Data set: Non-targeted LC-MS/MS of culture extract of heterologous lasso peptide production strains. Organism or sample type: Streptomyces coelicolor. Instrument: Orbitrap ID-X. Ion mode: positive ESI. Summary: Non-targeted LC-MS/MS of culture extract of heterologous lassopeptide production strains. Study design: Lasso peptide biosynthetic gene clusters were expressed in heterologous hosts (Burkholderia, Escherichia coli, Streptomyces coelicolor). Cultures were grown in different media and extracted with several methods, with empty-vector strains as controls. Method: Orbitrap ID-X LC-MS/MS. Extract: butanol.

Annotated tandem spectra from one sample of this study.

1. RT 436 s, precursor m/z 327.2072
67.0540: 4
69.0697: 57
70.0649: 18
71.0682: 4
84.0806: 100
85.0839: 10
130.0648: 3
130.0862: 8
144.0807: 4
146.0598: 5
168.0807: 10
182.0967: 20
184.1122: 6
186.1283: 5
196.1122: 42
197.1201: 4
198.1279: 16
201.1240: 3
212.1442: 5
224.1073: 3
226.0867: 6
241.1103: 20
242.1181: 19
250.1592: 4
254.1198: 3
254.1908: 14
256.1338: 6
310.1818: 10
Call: Likely formula C20H26N2O2 ([M+H]+, ion C20H27N2O2+). (p = 0.82).
Peak assignments: 67.0540: C5H7+; 69.0697: C5H9+; 70.0649: C4H8N+; 84.0806: C5H10N+; 130.0862: C6H12NO2+; 144.0807: C10H10N+; 146.0598: C9H8NO+; 168.0807: C12H10N+; 182.0967: C13H12N+; 184.1122: C13H14N+; 186.1283: C13H16N+; 196.1122: C14H14N+; 198.1279: C14H16N+; 212.1442: C15H18N+; 226.0867: C14H12NO2+; 241.1103: C15H15NO2+•; 242.1181: C15H16NO2+; 254.1908: C18H24N+; 256.1338: C16H18NO2+

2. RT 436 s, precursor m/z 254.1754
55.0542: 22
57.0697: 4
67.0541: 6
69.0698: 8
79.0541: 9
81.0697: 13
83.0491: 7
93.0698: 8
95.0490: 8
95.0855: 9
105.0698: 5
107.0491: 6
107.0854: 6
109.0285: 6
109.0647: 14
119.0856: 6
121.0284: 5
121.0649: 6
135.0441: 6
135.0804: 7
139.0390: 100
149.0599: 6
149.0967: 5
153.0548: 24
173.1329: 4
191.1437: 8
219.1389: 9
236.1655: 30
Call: Ion formula C14H24NO3+; adduct and structure open. (p = 1.00).
Peak assignments: 55.0542: C4H7+; 57.0697: C4H9+; 67.0541: C5H7+; 69.0698: C5H9+; 79.0541: C6H7+; 81.0697: C6H9+; 83.0491: C5H7O+; 93.0698: C7H9+; 95.0490: C6H7O+; 95.0855: C7H11+; 105.0698: C8H9+; 107.0491: C7H7O+; 107.0854: C8H11+; 109.0285: C6H5O2+; 109.0647: C7H9O+; 119.0856: C9H11+; 121.0284: C7H5O2+; 121.0649: C8H9O+; 135.0441: C8H7O2+; 135.0804: C9H11O+; 139.0390: C7H7O3+; 149.0967: C10H13O+; 153.0548: C8H9O3+; 173.1329: C13H17+; 191.1437: C13H19O+; 219.1389: C14H19O2+; 236.1655: C14H22NO2+

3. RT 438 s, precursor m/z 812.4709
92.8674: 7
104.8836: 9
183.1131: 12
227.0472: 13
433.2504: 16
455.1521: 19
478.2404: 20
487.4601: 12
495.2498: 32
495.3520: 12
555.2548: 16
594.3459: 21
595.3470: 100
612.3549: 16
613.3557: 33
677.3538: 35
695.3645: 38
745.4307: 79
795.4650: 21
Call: No confident match or formula.

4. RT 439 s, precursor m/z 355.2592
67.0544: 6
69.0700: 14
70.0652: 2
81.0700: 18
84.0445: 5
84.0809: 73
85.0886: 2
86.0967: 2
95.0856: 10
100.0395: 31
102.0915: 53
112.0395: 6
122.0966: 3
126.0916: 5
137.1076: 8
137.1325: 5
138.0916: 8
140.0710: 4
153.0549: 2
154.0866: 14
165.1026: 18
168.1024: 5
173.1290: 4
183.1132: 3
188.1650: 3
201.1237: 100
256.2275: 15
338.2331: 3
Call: Best ion formula, uncertain: C19H35N2O4+. (p = 0.77).
Peak assignments: 67.0544: C5H7+; 69.0700: C5H9+; 81.0700: C6H9+; 84.0445: C4H6NO+; 84.0809: C5H10N+; 95.0856: C7H11+; 100.0395: C4H6NO2+; 102.0915: C5H12NO+; 112.0395: C5H6NO2+; 126.0916: C7H12NO+; 137.1076: C8H13N2+; 137.1325: C10H17+; 138.0916: C8H12NO+; 154.0866: C8H12NO2+; 165.1026: C9H13N2O+; 168.1024: C9H14NO2+; 201.1237: C9H17N2O3+; 256.2275: C15H30NO2+

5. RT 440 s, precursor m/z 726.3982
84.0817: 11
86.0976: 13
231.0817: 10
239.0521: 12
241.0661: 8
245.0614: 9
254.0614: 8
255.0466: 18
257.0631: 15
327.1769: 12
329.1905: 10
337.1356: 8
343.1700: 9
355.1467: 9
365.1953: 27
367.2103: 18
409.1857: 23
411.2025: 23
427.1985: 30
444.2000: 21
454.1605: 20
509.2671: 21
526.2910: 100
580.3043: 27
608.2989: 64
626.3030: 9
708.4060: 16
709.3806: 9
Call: No confident match or formula.

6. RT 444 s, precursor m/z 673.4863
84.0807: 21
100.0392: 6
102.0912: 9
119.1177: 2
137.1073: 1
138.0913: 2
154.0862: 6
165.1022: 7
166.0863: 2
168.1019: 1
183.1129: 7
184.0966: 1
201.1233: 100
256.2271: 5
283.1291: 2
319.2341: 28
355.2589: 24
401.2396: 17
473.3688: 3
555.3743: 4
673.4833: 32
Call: Likely formula C33H64N6O8 ([M+H]+, ion C33H65N6O8+). Likely class: Fatty Acyls. (p = 0.93).
Peak assignments: 84.0807: C5H10N+; 100.0392: C4H6NO2+; 102.0912: C5H12NO+; 154.0862: C8H12NO2+; 165.1022: C9H13N2O+; 183.1129: C9H15N2O2+; 201.1233: C9H17N2O3+; 256.2271: C15H30NO2+; 319.2341: C14H31N4O4+; 355.2589: C19H35N2O4+; 401.2396: C18H33N4O6+; 673.4833: C33H65N6O8+ (precursor)
Candidates for C33H64N6O8 [M+H]+, with the chance of each: CCCCCCCCCC(=O)N(O)CCCCCNC(=O)CCC(=O)N(O)CCCCCNC(=O)CCC(=O)N(O)CCCCCN (in silico) (0.10); CC(C)CCCCCCC(=O)N(O)CCCCCNC(=O)CCC(=O)N(O)CCCCCNC(=O)CCC(=O)N(O)CCCCCN (in silico) (0.09); other (0.81)

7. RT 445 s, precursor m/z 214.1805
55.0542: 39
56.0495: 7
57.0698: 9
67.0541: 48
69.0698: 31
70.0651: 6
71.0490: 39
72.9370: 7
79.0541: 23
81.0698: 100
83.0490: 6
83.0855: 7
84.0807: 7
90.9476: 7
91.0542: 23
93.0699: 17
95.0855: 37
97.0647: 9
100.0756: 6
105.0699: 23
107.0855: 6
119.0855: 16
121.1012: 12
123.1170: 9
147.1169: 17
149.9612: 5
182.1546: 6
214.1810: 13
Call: Ion formula C12H24NO2+; adduct and structure open. (p = 1.00).
Peak assignments: 55.0542: C4H7+; 56.0495: C3H6N+; 57.0698: C4H9+; 67.0541: C5H7+; 69.0698: C5H9+; 70.0651: C4H8N+; 71.0490: C4H7O+; 79.0541: C6H7+; 81.0698: C6H9+; 83.0490: C5H7O+; 83.0855: C6H11+; 84.0807: C5H10N+; 91.0542: C7H7+; 93.0699: C7H9+; 95.0855: C7H11+; 97.0647: C6H9O+; 100.0756: C5H10NO+; 105.0699: C8H9+; 107.0855: C8H11+; 119.0855: C9H11+; 121.1012: C9H13+; 123.1170: C9H15+; 147.1169: C11H15+; 182.1546: C11H20NO+; 214.1810: C12H24NO2+ (precursor)

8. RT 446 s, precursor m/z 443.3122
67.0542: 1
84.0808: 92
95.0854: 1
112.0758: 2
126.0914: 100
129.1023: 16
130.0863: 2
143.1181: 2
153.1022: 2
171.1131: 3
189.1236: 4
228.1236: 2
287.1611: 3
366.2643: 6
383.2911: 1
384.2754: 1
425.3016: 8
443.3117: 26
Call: Likely formula C23H42N2O6 ([M+H]+, ion C23H43N2O6+). Likely class: Carboxylic acids and derivatives. (p = 0.90).
Peak assignments: 84.0808: C5H10N+; 126.0914: C7H12NO+; 129.1023: C6H13N2O+; 189.1236: C8H17N2O3+; 366.2643: C21H36NO4+; 425.3016: C23H41N2O5+; 443.3117: C23H43N2O6+ (precursor)
